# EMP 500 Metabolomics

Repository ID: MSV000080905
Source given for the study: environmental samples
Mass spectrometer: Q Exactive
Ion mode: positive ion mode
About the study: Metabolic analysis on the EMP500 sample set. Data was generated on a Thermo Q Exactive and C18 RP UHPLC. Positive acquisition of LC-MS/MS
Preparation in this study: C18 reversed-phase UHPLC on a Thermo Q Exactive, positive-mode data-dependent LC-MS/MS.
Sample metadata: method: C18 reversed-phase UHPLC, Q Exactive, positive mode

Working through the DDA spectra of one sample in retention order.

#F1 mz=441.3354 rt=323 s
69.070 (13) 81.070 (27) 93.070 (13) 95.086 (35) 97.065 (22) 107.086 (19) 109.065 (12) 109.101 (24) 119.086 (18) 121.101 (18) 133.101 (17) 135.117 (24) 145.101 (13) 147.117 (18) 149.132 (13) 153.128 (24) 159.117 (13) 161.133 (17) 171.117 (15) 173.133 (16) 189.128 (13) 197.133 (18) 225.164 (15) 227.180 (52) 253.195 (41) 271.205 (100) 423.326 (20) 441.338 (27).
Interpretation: Ion formula C29H45O3+; adduct and structure open. Likely class: Steroids and steroid derivatives. (p = 1.00).
Fragment ions: 69.070 = C5H9+; 81.070 = C6H9+; 93.070 = C7H9+; 95.086 = C7H11+; 97.065 = C6H9O+; 107.086 = C8H11+; 109.065 = C7H9O+; 109.101 = C8H13+; 119.086 = C9H11+; 135.117 = C10H15+; 149.132 = C11H17+; 153.128 = C10H17O+; 161.133 = C12H17+; 171.117 = C13H15+; 173.133 = C13H17+; 189.128 = C13H17O+; 197.133 = C15H17+; 225.164 = C17H21+; 227.180 = C17H23+; 253.195 = C19H25+; 271.205 = C19H27O+; 423.326 = C29H43O2+; 441.338 = C29H45O3+ precursor

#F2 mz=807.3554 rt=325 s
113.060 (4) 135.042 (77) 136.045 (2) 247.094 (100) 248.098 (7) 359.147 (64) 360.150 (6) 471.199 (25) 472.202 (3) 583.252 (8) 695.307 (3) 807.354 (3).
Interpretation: Not annotated.

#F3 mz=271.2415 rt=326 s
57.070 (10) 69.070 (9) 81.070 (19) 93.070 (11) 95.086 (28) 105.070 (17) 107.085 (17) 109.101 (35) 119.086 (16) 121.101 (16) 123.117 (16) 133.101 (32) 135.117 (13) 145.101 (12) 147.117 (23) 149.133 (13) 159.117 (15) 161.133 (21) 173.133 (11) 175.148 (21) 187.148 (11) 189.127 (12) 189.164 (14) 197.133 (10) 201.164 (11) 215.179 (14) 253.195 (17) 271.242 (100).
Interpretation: Ion formula C20H31+; adduct and structure open. (p = 1.00).
Fragment ions: 57.070 = C4H9+; 69.070 = C5H9+; 81.070 = C6H9+; 93.070 = C7H9+; 95.086 = C7H11+; 105.070 = C8H9+; 107.085 = C8H11+; 109.101 = C8H13+; 119.086 = C9H11+; 123.117 = C9H15+; 135.117 = C10H15+; 149.133 = C11H17+; 161.133 = C12H17+; 173.133 = C13H17+; 175.148 = C13H19+; 187.148 = C14H19+; 189.164 = C14H21+; 201.164 = C15H21+; 215.179 = C16H23+; 271.242 = C20H31+ precursor

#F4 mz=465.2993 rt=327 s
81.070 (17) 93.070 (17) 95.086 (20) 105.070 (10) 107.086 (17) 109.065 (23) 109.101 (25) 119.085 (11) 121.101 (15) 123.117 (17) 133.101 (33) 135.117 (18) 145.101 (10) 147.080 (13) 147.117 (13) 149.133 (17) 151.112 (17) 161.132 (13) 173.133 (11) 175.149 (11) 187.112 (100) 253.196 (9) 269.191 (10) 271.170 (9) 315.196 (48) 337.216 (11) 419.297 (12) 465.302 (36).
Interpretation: Best ion formula, uncertain: C30H41O4+. (p = 0.59).
Fragment ions: 81.070 = C6H9+; 93.070 = C7H9+; 95.086 = C7H11+; 105.070 = C8H9+; 107.086 = C8H11+; 109.065 = C7H9O+; 109.101 = C8H13+; 119.085 = C9H11+; 123.117 = C9H15+; 135.117 = C10H15+; 147.080 = C10H11O+; 149.133 = C11H17+; 151.112 = C10H15O+; 161.132 = C12H17+; 173.133 = C13H17+; 175.149 = C13H19+; 187.112 = C13H15O+; 253.196 = C19H25+; 269.191 = C19H25O+; 271.170 = C18H23O2+; 315.196 = C20H27O3+; 337.216 = C23H29O2+; 419.297 = C29H39O2+; 465.302 = C30H41O4+ precursor

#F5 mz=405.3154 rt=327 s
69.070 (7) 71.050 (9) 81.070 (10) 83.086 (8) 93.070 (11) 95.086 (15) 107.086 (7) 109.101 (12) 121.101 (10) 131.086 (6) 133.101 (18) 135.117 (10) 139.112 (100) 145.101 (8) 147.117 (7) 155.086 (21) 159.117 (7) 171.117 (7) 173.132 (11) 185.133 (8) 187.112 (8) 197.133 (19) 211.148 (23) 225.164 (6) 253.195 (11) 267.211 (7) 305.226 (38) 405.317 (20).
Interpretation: Best ion formula, uncertain: C29H41O+. This ion alone may not settle the call. (p = 0.60).
Fragment ions: 69.070 = C5H9+; 71.050 = C4H7O+; 81.070 = C6H9+; 83.086 = C6H11+; 93.070 = C7H9+; 95.086 = C7H11+; 107.086 = C8H11+; 109.101 = C8H13+; 135.117 = C10H15+; 139.112 = C9H15O+; 155.086 = C12H11+; 171.117 = C13H15+; 173.132 = C13H17+; 185.133 = C14H17+; 187.112 = C13H15O+; 197.133 = C15H17+; 211.148 = C16H19+; 225.164 = C17H21+; 253.195 = C19H25+; 267.211 = C20H27+; 305.226 = C23H29+; 405.317 = C29H41O+ precursor

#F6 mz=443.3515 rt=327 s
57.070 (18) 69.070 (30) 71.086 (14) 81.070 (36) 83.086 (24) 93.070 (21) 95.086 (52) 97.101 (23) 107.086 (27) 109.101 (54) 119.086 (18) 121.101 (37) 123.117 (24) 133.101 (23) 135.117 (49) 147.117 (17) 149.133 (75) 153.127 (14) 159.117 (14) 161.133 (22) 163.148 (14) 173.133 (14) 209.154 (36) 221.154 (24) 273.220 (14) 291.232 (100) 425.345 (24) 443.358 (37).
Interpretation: Ion formula C29H47O3+; adduct and structure open. (p = 0.99).
Fragment ions: 57.070 = C4H9+; 69.070 = C5H9+; 71.086 = C5H11+; 81.070 = C6H9+; 83.086 = C6H11+; 93.070 = C7H9+; 95.086 = C7H11+; 97.101 = C7H13+; 107.086 = C8H11+; 109.101 = C8H13+; 119.086 = C9H11+; 123.117 = C9H15+; 135.117 = C10H15+; 149.133 = C11H17+; 153.127 = C10H17O+; 161.133 = C12H17+; 163.148 = C12H19+; 173.133 = C13H17+; 209.154 = C13H21O2+; 221.154 = C14H21O2+; 273.220 = C19H29O+; 291.232 = C19H31O2+; 443.358 = C29H47O3+ precursor

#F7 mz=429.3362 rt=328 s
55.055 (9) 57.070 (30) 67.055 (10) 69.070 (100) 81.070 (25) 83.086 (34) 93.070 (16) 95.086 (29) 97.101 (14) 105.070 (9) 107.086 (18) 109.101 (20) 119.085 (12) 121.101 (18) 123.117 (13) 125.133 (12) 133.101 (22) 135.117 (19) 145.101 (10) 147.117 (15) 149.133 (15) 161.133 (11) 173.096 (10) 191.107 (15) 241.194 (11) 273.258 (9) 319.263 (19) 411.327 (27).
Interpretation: [M+H]+ of C28H44O3. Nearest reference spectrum Ergosterol peroxide, CC(C)C(C)C=CC(C)C1CCC2C1(C)CCC1C23C=CC2(CC(O)CCC12C)OO3; the fit is partial, so an isomer is as likely.
Fragment ions: 55.055 = C4H7+; 57.070 = C4H9+; 67.055 = C5H7+; 69.070 = C5H9+; 81.070 = C6H9+; 83.086 = C6H11+; 93.070 = C7H9+; 95.086 = C7H11+; 97.101 = C7H13+; 105.070 = C8H9+; 107.086 = C8H11+; 109.101 = C8H13+; 119.085 = C9H11+; 123.117 = C9H15+; 135.117 = C10H15+; 149.133 = C11H17+; 161.133 = C12H17+; 173.096 = C12H13O+; 191.107 = C12H15O2+; 411.327 = C28H43O2+

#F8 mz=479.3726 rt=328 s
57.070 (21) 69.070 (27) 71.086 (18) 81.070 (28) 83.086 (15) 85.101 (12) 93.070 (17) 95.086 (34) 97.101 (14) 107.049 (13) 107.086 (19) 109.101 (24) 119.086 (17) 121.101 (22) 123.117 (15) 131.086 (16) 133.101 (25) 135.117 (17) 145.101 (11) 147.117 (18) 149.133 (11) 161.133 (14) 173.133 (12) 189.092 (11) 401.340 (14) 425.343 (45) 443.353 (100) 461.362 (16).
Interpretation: Ion C29H51O5+, likely [M+H]+ of C29H50O5; structure open. (p = 0.87).
Fragment ions: 57.070 = C4H9+; 69.070 = C5H9+; 71.086 = C5H11+; 81.070 = C6H9+; 83.086 = C6H11+; 85.101 = C6H13+; 93.070 = C7H9+; 95.086 = C7H11+; 97.101 = C7H13+; 107.049 = C7H7O+; 107.086 = C8H11+; 109.101 = C8H13+; 119.086 = C9H11+; 123.117 = C9H15+; 135.117 = C10H15+; 149.133 = C11H17+; 161.133 = C12H17+; 173.133 = C13H17+; 401.340 = C27H45O2+; 425.343 = C29H45O2+; 443.353 = C29H47O3+; 461.362 = C29H49O4+

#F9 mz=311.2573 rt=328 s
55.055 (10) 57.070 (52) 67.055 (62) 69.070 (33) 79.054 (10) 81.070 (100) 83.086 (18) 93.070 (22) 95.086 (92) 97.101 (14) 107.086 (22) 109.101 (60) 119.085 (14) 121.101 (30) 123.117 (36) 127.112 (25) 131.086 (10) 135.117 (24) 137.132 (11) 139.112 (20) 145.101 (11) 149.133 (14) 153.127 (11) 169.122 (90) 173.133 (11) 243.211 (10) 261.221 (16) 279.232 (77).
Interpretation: Ion formula C19H35O3+; adduct and structure open. (p = 1.00).
Fragment ions: 55.055 = C4H7+; 57.070 = C4H9+; 67.055 = C5H7+; 69.070 = C5H9+; 79.054 = C6H7+; 81.070 = C6H9+; 83.086 = C6H11+; 93.070 = C7H9+; 95.086 = C7H11+; 97.101 = C7H13+; 107.086 = C8H11+; 109.101 = C8H13+; 119.085 = C9H11+; 123.117 = C9H15+; 127.112 = C8H15O+; 135.117 = C10H15+; 137.132 = C10H17+; 139.112 = C9H15O+; 149.133 = C11H17+; 153.127 = C10H17O+; 169.122 = C10H17O2+; 243.211 = C18H27+; 261.221 = C18H29O+; 279.232 = C18H31O2+

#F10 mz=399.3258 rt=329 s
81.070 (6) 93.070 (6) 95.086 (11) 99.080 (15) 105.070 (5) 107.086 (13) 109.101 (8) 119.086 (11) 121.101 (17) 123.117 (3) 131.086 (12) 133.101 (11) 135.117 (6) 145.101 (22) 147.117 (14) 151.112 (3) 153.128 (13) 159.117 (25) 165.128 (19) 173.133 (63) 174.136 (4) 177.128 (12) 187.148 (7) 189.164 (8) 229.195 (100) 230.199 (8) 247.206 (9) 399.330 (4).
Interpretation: Ion formula C27H43O2+; adduct and structure open. (p = 0.99).
Fragment ions: 81.070 = C6H9+; 93.070 = C7H9+; 95.086 = C7H11+; 99.080 = C6H11O+; 105.070 = C8H9+; 107.086 = C8H11+; 109.101 = C8H13+; 119.086 = C9H11+; 135.117 = C10H15+; 153.128 = C10H17O+; 165.128 = C11H17O+; 173.133 = C13H17+; 177.128 = C12H17O+; 187.148 = C14H19+; 189.164 = C14H21+; 229.195 = C17H25+; 247.206 = C17H27O+; 399.330 = C27H43O2+ precursor

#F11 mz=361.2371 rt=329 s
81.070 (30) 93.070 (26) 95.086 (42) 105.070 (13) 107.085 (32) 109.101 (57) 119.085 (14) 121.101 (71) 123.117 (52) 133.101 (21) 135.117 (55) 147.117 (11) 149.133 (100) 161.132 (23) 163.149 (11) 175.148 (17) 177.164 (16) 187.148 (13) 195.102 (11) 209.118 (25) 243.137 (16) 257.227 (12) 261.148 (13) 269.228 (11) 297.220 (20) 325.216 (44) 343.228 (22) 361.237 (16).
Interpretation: Ion formula C20H34NaO4+; adduct and structure open. (p = 0.90).
Fragment ions: 81.070 = C6H9+; 93.070 = C7H9+; 95.086 = C7H11+; 105.070 = C8H9+; 107.085 = C8H11+; 109.101 = C8H13+; 119.085 = C9H11+; 123.117 = C9H15+; 135.117 = C10H15+; 149.133 = C11H17+; 161.132 = C12H17+; 163.149 = C12H19+; 175.148 = C13H19+; 177.164 = C13H21+; 187.148 = C14H19+; 195.102 = C11H15O3+; 209.118 = C12H17O3+; 257.227 = C19H29+; 269.228 = C20H29+; 297.220 = C19H30NaO+; 361.237 = C20H34NaO4+ precursor

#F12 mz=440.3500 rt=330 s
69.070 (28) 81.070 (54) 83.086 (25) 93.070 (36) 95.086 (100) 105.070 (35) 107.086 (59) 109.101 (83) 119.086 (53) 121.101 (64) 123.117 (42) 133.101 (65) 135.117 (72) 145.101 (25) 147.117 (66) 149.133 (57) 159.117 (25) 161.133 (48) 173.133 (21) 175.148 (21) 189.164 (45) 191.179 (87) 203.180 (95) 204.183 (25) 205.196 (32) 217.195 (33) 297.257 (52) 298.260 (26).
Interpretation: Ion formula C29H46NO2+; adduct and structure open. (p = 1.00).
Fragment ions: 69.070 = C5H9+; 81.070 = C6H9+; 83.086 = C6H11+; 93.070 = C7H9+; 95.086 = C7H11+; 105.070 = C8H9+; 107.086 = C8H11+; 109.101 = C8H13+; 119.086 = C9H11+; 123.117 = C9H15+; 135.117 = C10H15+; 149.133 = C11H17+; 161.133 = C12H17+; 173.133 = C13H17+; 175.148 = C13H19+; 189.164 = C14H21+; 191.179 = C14H23+; 203.180 = C15H23+; 205.196 = C15H25+; 217.195 = C16H25+; 297.257 = C22H33+

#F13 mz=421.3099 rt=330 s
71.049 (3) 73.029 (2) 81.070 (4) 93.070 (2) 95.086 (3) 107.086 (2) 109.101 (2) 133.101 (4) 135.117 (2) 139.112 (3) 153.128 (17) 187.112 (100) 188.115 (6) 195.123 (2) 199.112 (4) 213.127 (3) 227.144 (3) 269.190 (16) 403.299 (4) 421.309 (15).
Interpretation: Ion formula C29H41O2+; adduct and structure open. (p = 0.99).
Fragment ions: 153.128 = C10H17O+; 187.112 = C13H15O+; 199.112 = C14H15O+; 269.190 = C19H25O+; 421.309 = C29H41O2+ precursor

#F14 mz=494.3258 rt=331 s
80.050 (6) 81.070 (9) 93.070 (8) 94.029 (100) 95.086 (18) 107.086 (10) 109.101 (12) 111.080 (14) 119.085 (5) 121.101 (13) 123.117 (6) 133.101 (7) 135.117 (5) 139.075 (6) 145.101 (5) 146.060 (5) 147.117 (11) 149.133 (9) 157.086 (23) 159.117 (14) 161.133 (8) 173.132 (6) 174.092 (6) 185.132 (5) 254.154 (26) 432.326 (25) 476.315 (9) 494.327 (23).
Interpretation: Ion formula C31H44NO4+; adduct and structure open. (p = 0.98).
Fragment ions: 80.050 = C5H6N+; 81.070 = C6H9+; 93.070 = C7H9+; 94.029 = C5H4NO+; 95.086 = C7H11+; 107.086 = C8H11+; 109.101 = C8H13+; 111.080 = C7H11O+; 119.085 = C9H11+; 123.117 = C9H15+; 135.117 = C10H15+; 139.075 = C8H11O2+; 146.060 = C9H8NO+; 149.133 = C11H17+; 157.086 = C8H13O3+; 161.133 = C12H17+; 173.132 = C13H17+; 174.092 = C11H12NO+; 185.132 = C14H17+; 254.154 = C17H20NO+; 432.326 = C30H42NO+; 476.315 = C31H42NO3+; 494.327 = C31H44NO4+ precursor

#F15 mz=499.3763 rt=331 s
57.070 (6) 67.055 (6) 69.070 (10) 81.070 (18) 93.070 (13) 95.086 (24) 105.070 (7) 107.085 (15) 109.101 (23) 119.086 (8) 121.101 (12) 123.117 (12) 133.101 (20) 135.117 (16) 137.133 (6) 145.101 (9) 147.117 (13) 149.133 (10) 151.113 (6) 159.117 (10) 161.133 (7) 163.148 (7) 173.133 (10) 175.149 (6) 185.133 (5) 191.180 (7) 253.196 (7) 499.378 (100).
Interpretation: Ion formula C32H51O4+; adduct and structure open. (p = 1.00).
Fragment ions: 57.070 = C4H9+; 67.055 = C5H7+; 69.070 = C5H9+; 81.070 = C6H9+; 93.070 = C7H9+; 95.086 = C7H11+; 105.070 = C8H9+; 107.085 = C8H11+; 109.101 = C8H13+; 119.086 = C9H11+; 123.117 = C9H15+; 135.117 = C10H15+; 137.133 = C10H17+; 149.133 = C11H17+; 151.113 = C10H15O+; 161.133 = C12H17+; 163.148 = C12H19+; 173.133 = C13H17+; 175.149 = C13H19+; 185.133 = C14H17+; 191.180 = C14H23+; 253.196 = C19H25+; 499.378 = C32H51O4+ precursor

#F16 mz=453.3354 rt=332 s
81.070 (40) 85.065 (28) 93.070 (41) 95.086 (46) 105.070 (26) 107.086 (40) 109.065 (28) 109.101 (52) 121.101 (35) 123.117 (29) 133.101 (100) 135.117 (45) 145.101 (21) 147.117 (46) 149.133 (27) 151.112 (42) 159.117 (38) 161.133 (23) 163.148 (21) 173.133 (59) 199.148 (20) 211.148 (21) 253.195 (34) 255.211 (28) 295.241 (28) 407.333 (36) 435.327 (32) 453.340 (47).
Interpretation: Ion formula C30H45O3+; adduct and structure open. (p = 1.00).
Fragment ions: 81.070 = C6H9+; 85.065 = C5H9O+; 93.070 = C7H9+; 95.086 = C7H11+; 105.070 = C8H9+; 107.086 = C8H11+; 109.065 = C7H9O+; 109.101 = C8H13+; 123.117 = C9H15+; 135.117 = C10H15+; 149.133 = C11H17+; 151.112 = C10H15O+; 161.133 = C12H17+; 163.148 = C12H19+; 173.133 = C13H17+; 199.148 = C15H19+; 211.148 = C16H19+; 253.195 = C19H25+; 255.211 = C19H27+; 295.241 = C22H31+; 407.333 = C29H43O+; 435.327 = C30H43O2+; 453.340 = C30H45O3+ precursor

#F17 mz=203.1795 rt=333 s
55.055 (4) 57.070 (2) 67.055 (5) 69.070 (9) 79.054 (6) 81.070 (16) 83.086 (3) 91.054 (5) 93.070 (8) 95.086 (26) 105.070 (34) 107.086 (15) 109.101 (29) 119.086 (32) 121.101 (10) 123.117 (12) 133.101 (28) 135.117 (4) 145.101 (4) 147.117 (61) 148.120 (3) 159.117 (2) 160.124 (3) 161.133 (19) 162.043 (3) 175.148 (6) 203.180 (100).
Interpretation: Ion formula C15H23+; adduct and structure open. (p = 1.00) Possibly an in-source product of F12.
Fragment ions: 55.055 = C4H7+; 67.055 = C5H7+; 69.070 = C5H9+; 79.054 = C6H7+; 81.070 = C6H9+; 83.086 = C6H11+; 91.054 = C7H7+; 93.070 = C7H9+; 95.086 = C7H11+; 105.070 = C8H9+; 107.086 = C8H11+; 109.101 = C8H13+; 119.086 = C9H11+; 123.117 = C9H15+; 135.117 = C10H15+; 161.133 = C12H17+; 175.148 = C13H19+; 203.180 = C15H23+ precursor

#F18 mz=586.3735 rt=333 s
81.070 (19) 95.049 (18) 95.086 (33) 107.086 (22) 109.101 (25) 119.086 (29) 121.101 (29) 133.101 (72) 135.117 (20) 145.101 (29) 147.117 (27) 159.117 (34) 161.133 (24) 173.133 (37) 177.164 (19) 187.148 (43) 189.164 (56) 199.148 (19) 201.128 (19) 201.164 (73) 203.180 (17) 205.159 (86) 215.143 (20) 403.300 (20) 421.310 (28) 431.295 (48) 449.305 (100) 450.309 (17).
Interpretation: Ion C34H52NO7+, likely [M+NH4]+ of C34H48O7; structure open. (p = 0.98).
Fragment ions: 81.070 = C6H9+; 95.049 = C6H7O+; 95.086 = C7H11+; 107.086 = C8H11+; 109.101 = C8H13+; 119.086 = C9H11+; 135.117 = C10H15+; 161.133 = C12H17+; 173.133 = C13H17+; 177.164 = C13H21+; 187.148 = C14H19+; 189.164 = C14H21+; 199.148 = C15H19+; 201.128 = C14H17O+; 201.164 = C15H21+; 203.180 = C15H23+; 205.159 = C14H21O+; 215.143 = C15H19O+; 403.300 = C29H39O+; 421.310 = C29H41O2+; 449.305 = C30H41O3+

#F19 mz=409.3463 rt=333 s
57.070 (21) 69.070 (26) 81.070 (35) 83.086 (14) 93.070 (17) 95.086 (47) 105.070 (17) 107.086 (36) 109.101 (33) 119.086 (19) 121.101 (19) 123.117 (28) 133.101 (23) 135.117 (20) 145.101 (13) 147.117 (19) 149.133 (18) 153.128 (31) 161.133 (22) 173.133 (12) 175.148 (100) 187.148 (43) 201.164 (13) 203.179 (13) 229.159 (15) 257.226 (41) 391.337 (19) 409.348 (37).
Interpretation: Ion formula C29H45O+; adduct and structure open. (p = 1.00).
Fragment ions: 57.070 = C4H9+; 69.070 = C5H9+; 81.070 = C6H9+; 83.086 = C6H11+; 93.070 = C7H9+; 95.086 = C7H11+; 105.070 = C8H9+; 107.086 = C8H11+; 109.101 = C8H13+; 119.086 = C9H11+; 123.117 = C9H15+; 135.117 = C10H15+; 149.133 = C11H17+; 153.128 = C10H17O+; 161.133 = C12H17+; 173.133 = C13H17+; 175.148 = C13H19+; 187.148 = C14H19+; 201.164 = C15H21+; 203.179 = C15H23+; 229.159 = C16H21O+; 257.226 = C19H29+; 391.337 = C29H43+; 409.348 = C29H45O+ precursor

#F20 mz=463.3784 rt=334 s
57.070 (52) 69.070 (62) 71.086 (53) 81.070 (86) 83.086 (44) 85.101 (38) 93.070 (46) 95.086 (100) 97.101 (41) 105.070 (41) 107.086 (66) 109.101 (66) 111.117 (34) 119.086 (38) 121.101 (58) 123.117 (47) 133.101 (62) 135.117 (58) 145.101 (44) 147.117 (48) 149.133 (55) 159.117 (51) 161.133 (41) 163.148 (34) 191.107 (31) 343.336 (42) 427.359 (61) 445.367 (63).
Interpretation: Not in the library, but it fragments like Panaxadiol (CC1(C)CCCC(C)(C2CCC3(C)C2C(O)CC2C4(C)CCC(O)C(C)(C)C4CCC23C)O1) offset by +1.9793 = +O -CH2. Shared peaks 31, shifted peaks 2. Formula C29H50O4, [M+H]+. Treat the relationship as a lead only.
Fragment ions: 57.070 = C4H9+; 69.070 = C5H9+; 81.070 = C6H9+; 83.086 = C6H11+; 93.070 = C7H9+; 95.086 = C7H11+; 97.101 = C7H13+; 105.070 = C8H9+; 107.086 = C8H11+; 109.101 = C8H13+; 119.086 = C9H11+; 123.117 = C9H15+; 135.117 = C10H15+; 149.133 = C11H17+; 161.133 = C12H17+; 163.148 = C12H19+; 427.359 = C29H47O2+; 445.367 = C29H49O3+

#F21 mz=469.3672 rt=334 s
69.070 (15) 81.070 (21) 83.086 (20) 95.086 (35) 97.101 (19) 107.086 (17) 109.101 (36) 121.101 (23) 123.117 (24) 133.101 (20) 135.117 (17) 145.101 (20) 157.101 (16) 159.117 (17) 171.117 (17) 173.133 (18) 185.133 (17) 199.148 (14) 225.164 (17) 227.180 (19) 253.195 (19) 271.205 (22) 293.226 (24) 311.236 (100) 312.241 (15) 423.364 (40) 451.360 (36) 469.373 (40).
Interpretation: Ion formula C31H49O3+; adduct and structure open. (p = 1.00).
Fragment ions: 69.070 = C5H9+; 81.070 = C6H9+; 83.086 = C6H11+; 95.086 = C7H11+; 97.101 = C7H13+; 107.086 = C8H11+; 109.101 = C8H13+; 123.117 = C9H15+; 135.117 = C10H15+; 157.101 = C12H13+; 171.117 = C13H15+; 173.133 = C13H17+; 185.133 = C14H17+; 199.148 = C15H19+; 225.164 = C17H21+; 227.180 = C17H23+; 253.195 = C19H25+; 271.205 = C19H27O+; 293.226 = C22H29+; 311.236 = C22H31O+; 423.364 = C30H47O+; 451.360 = C31H47O2+; 469.373 = C31H49O3+ precursor

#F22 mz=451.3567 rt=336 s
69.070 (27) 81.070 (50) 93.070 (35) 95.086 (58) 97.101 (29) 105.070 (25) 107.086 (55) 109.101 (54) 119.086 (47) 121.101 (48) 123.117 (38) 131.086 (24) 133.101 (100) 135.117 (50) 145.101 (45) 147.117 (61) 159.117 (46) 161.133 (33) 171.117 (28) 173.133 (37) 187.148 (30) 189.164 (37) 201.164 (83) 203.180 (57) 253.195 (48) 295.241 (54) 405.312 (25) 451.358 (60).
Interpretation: Ion formula C31H47O2+; adduct and structure open. (p = 1.00) May be an in-source fragment of F21.
Fragment ions: 69.070 = C5H9+; 81.070 = C6H9+; 93.070 = C7H9+; 95.086 = C7H11+; 97.101 = C7H13+; 105.070 = C8H9+; 107.086 = C8H11+; 109.101 = C8H13+; 119.086 = C9H11+; 123.117 = C9H15+; 135.117 = C10H15+; 161.133 = C12H17+; 171.117 = C13H15+; 173.133 = C13H17+; 187.148 = C14H19+; 189.164 = C14H21+; 201.164 = C15H21+; 203.180 = C15H23+; 253.195 = C19H25+; 295.241 = C22H31+; 451.358 = C31H47O2+ precursor
